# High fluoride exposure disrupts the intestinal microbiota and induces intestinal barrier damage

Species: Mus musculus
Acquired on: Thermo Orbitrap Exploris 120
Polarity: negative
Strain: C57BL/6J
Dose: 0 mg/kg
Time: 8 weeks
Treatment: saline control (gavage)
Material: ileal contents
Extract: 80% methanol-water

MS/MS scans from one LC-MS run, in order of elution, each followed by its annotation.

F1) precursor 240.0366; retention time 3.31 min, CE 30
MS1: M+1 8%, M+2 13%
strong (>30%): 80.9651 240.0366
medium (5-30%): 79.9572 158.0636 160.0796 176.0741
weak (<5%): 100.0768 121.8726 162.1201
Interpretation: Composition C7H14NO4S2-; not identified further.
Fragment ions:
m/z 80.9651 HO3S- loss of C7H13NOS
m/z 100.0768 C5H10NO- loss of C2H4O3S2
m/z 158.0636 C7H12NOS- loss of H2O3S
m/z 160.0796 C7H14NOS- loss of SO3
m/z 176.0741 C7H14NO2S- loss of O2S
m/z 240.0366 precursor

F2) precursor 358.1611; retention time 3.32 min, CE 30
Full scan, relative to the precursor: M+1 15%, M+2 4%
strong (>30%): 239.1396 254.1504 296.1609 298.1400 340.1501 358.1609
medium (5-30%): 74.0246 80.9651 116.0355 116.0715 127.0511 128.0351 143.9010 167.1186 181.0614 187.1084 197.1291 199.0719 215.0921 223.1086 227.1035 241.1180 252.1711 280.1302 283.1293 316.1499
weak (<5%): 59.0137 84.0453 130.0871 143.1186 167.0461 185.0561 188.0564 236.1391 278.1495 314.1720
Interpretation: Composition C15H24N3O7-; not identified further.
Fragment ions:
m/z 59.0137 C2H3O2-
m/z 74.0246 C2H4NO2-
m/z 84.0453 C4H6NO-
m/z 116.0355 C4H6NO3-
m/z 116.0715 C5H10NO2-
m/z 127.0511 C5H7N2O2-
m/z 128.0351 C5H6NO3-
m/z 130.0871 C6H12NO2-
m/z 143.1186 C7H15N2O-
m/z 167.0461 C7H7N2O3- loss of C8H17NO4
m/z 167.1186 C9H15N2O- loss of C6H9NO6
m/z 181.0614 C8H9N2O3- loss of C7H15NO4
m/z 185.0561 C7H9N2O4- loss of C8H15NO3
m/z 187.1084 C8H15N2O3- loss of C7H9NO4
m/z 188.0564 C7H10NO5- loss of C8H14N2O2
m/z 197.1291 C10H17N2O2- loss of C5H7NO5
m/z 199.0719 C8H11N2O4- loss of C7H13NO3
m/z 215.0921 C10H15O5- loss of C5H9N3O2
m/z 223.1086 C11H15N2O3- loss of C4H9NO4
m/z 227.1035 C10H15N2O4- loss of C5H9NO3
m/z 236.1391 C12H18N3O2- loss of C3H6O5
m/z 239.1396 C12H19N2O3- loss of C3H5NO4
m/z 241.1180 C11H17N2O4- loss of C4H7NO3
m/z 252.1711 C13H22N3O2- loss of C2H2O5
m/z 254.1504 C12H20N3O3- loss of C3H4O4
m/z 278.1495 C14H20N3O3- loss of CH4O4
m/z 280.1302 C13H18N3O4- loss of C2H6O3
m/z 283.1293 C13H19N2O5- loss of C2H5NO2
m/z 296.1609 C14H22N3O4- loss of CH2O3
m/z 298.1400 C13H20N3O5- loss of C2H4O2
m/z 314.1720 C14H24N3O5- loss of CO2
m/z 316.1499 C13H22N3O6- loss of C2H2O
m/z 340.1501 C15H22N3O6- loss of H2O
m/z 358.1609 precursor

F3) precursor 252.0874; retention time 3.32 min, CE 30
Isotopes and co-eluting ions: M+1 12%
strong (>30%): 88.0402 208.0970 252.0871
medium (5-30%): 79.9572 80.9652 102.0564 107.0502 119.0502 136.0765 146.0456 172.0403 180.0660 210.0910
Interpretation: Level 2: N-Lactoyl-tyrosine (N-Lac-Tyr) | C12H15NO5 | [M-H]- | CC(O)C(O)=NC(Cc1ccc(O)cc1)C(=O)O A positional isomer or stereoisomer could give the same spectrum.
Fragment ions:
m/z 88.0402 C3H6NO2- loss of C9H8O3
m/z 102.0564 C4H8NO2- loss of C8H6O3
m/z 107.0502 C7H7O- (*Cc1ccc(O)cc1)
m/z 119.0502 C8H7O- loss of C4H7NO4
m/z 136.0765 C8H10NO- loss of C4H4O4
m/z 146.0456 C5H8NO4- (*C(N=C(O)C(C)O)C(=O)O)
m/z 180.0660 C9H10NO3- loss of C3H4O2
m/z 208.0970 C11H14NO3- loss of CO2
m/z 252.0871 precursor

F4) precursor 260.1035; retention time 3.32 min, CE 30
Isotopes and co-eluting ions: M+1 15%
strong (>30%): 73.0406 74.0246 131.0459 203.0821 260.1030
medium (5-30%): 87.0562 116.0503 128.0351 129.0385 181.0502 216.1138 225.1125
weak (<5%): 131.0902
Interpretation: Composition C13H14N3O3-; not identified further.
Fragment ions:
m/z 73.0406 C2H5N2O- loss of C11H9NO2
m/z 74.0246 C2H4NO2- loss of C11H10N2O
m/z 87.0562 C3H7N2O- loss of C10H7NO2
m/z 116.0503 C8H6N- loss of C5H8N2O3
m/z 128.0351 C5H6NO3- loss of C8H8N2
m/z 131.0459 C4H7N2O3- loss of C9H7N
m/z 203.0821 C11H11N2O2- loss of C2H3NO
m/z 216.1138 C12H14N3O- loss of CO2
m/z 260.1030 precursor

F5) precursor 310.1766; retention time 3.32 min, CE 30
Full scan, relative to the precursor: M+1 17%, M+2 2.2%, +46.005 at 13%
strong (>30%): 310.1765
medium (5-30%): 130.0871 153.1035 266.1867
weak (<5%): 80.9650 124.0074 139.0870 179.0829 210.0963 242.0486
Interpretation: C15H24N3O4-; most likely C15H25N3O4 as [M-H]-. No structure assigned. Class: Carboxylic acids and derivatives.
Fragment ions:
m/z 130.0871 C6H12NO2- loss of C9H12N2O2
m/z 139.0870 C7H11N2O- loss of C8H13NO3
m/z 153.1035 C8H13N2O- loss of C7H11NO3
m/z 179.0829 C9H11N2O2- loss of C6H13NO2
m/z 266.1867 C14H24N3O2- loss of CO2
m/z 310.1765 precursor

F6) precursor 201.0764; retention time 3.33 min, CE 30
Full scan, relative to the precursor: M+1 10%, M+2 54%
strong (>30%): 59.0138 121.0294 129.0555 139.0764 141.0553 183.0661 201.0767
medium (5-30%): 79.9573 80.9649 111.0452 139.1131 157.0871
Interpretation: Composition C9H13O5-; not identified further.
Fragment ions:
m/z 59.0138 C2H3O2- loss of C7H10O3
m/z 111.0452 C6H7O2- loss of C3H6O3
m/z 121.0294 C7H5O2- loss of C2H8O3
m/z 129.0555 C6H9O3- loss of C3H4O2
m/z 139.0764 C8H11O2- loss of CH2O3
m/z 141.0553 C7H9O3- loss of C2H4O2
m/z 157.0871 C8H13O3- loss of CO2
m/z 183.0661 C9H11O4- loss of H2O
m/z 201.0767 precursor

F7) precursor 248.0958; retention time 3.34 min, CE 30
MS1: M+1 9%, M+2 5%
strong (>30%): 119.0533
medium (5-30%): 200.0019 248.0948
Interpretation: C10H18NO4S-; most likely C10H19NO4S as [M-H]-. No structure assigned.
Ranked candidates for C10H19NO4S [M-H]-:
0.15 N-acetylfelinine*, CC(=O)NC(CSC(C)(C)CCO)C(=O)O
0.03 2-acetamido-3-(5-hydroxypentylsulfanyl)propanoic acid, CC(=O)NC(CSCCCCCO)C(=O)O (in silico)
0.82 not listed
Fragment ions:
m/z 119.0533 C5H11OS- loss of C5H7NO3
m/z 248.0948 precursor

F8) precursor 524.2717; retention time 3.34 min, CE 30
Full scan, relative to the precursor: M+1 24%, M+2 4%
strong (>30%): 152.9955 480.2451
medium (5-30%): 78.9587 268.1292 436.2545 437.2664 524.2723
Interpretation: C24H38N5O8-; most likely C24H39N5O8 as [M-H]-. No structure assigned.
Fragment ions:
m/z 268.1292 C12H18N3O4-
m/z 436.2545 C21H34N5O5- loss of C3H4O3
m/z 480.2451 C22H34N5O7- loss of C2H4O
m/z 524.2723 precursor
